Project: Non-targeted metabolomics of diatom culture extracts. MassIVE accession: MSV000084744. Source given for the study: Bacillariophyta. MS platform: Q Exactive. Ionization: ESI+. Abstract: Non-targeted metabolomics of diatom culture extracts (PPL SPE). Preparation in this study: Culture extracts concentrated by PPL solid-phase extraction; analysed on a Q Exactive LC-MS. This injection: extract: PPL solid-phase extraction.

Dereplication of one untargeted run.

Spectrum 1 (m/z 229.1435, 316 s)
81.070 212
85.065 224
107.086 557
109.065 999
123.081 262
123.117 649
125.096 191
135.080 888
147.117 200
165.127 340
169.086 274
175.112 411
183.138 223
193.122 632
The ion is C12H21O4+.
Peak formulas, by exact mass: 193.122 C12H17O2+ (2 H2O lost); 183.138 C11H19O2+ (CH2O2 lost); 175.112 C12H15O+ (3 H2O lost); 169.086 C9H13O3+ (C3H8O lost); 165.127 C11H17O+ (CH2O2 + H2O lost); 147.117 C11H15+ (CH6O4 lost); 135.080 C9H11O+ (C3H10O3 lost); 125.096 C8H13O+ (C4H8O3 lost); 123.117 C9H15+ (C3H6O4 lost); 109.065 C7H9O+ (C5H12O3 lost); 107.086 C8H11+ (C4H10O4 lost); 85.065 C5H9O+ (C7H12O3 lost); 81.070 C6H9+ (C6H12O4 lost)

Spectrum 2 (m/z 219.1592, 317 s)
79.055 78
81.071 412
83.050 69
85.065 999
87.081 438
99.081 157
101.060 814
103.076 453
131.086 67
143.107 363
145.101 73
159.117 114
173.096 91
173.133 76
The ion is C11H23O4+.
Peak formulas, by exact mass: 143.107 C8H15O2+ (C3H8O2 lost); 131.086 C10H11+ (CH12O4 lost); 103.076 C5H11O2+ (C6H12O2 lost); 101.060 C5H9O2+ (C6H14O2 lost); 99.081 C6H11O+ (C5H12O3 lost); 87.081 C5H11O+ (C6H12O3 lost); 85.065 C5H9O+ (C6H14O3 lost); 83.050 C5H7O+ (C6H16O3 lost); 81.071 C6H9+ (C5H14O4 lost); 79.055 C6H7+ (C5H16O4 lost)

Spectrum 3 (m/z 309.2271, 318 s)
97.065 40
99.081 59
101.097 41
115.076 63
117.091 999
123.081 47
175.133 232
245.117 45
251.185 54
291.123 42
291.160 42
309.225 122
C15H33O6+; most likely C15H32O6 as [M+H]+. No structure assigned. Likely class: Organooxygen compounds.
Ranked candidates for C15H32O6 [M+H]+: 0.19 PPG (5), CC(O)COC(C)COC(C)COC(C)COC(C)CO; 0.10 OCCCOCCCOCCCOCCCOCCCO; 0.08 CC(O)COCC(C)OC(C)COCC(C)OC(C)CO; 0.05 CC(O)COC(C)COCC(C)OCC(C)OCC(C)O; 0.03 CC(O)COCC(C)OCC(C)OCC(C)OCC(C)O (in silico); 0.55 none of these
Peak formulas, by exact mass: 309.225 C15H33O6+ precursor; 251.185 C12H27O5+ (C3H6O lost); 175.133 C9H19O3+ (C6H14O3 lost); 117.091 C6H13O2+ (C9H20O4 lost); 115.076 C6H11O2+ (C9H22O4 lost); 101.097 C6H13O+; 99.081 C6H11O+; 97.065 C6H9O+

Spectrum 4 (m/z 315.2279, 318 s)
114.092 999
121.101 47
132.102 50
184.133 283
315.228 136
C16H31N2O4+; most likely C16H30N2O4 as [M+H]+. No structure assigned. Likely class: Fatty Acyls.
Ranked candidates for C16H30N2O4 [M+H]+: 0.21 CCCCNC(=O)CCCCC(=O)NCCCCCC(=O)O (in silico); 0.79 none of these
Peak formulas, by exact mass: 315.228 C16H31N2O4+ precursor; 184.133 C10H18NO2+ (C6H13NO2 lost); 132.102 C6H14NO2+ (C10H17NO2 lost); 114.092 C6H12NO+

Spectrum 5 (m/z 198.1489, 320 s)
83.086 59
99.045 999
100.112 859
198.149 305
The ion is C11H20NO2+.
Peak formulas, by exact mass: 198.149 C11H20NO2+ precursor; 100.112 C6H14N+ (C5H6O2 lost); 99.045 C5H7O2+ (C6H13N lost); 83.086 C6H11+ (C5H9NO2 lost)
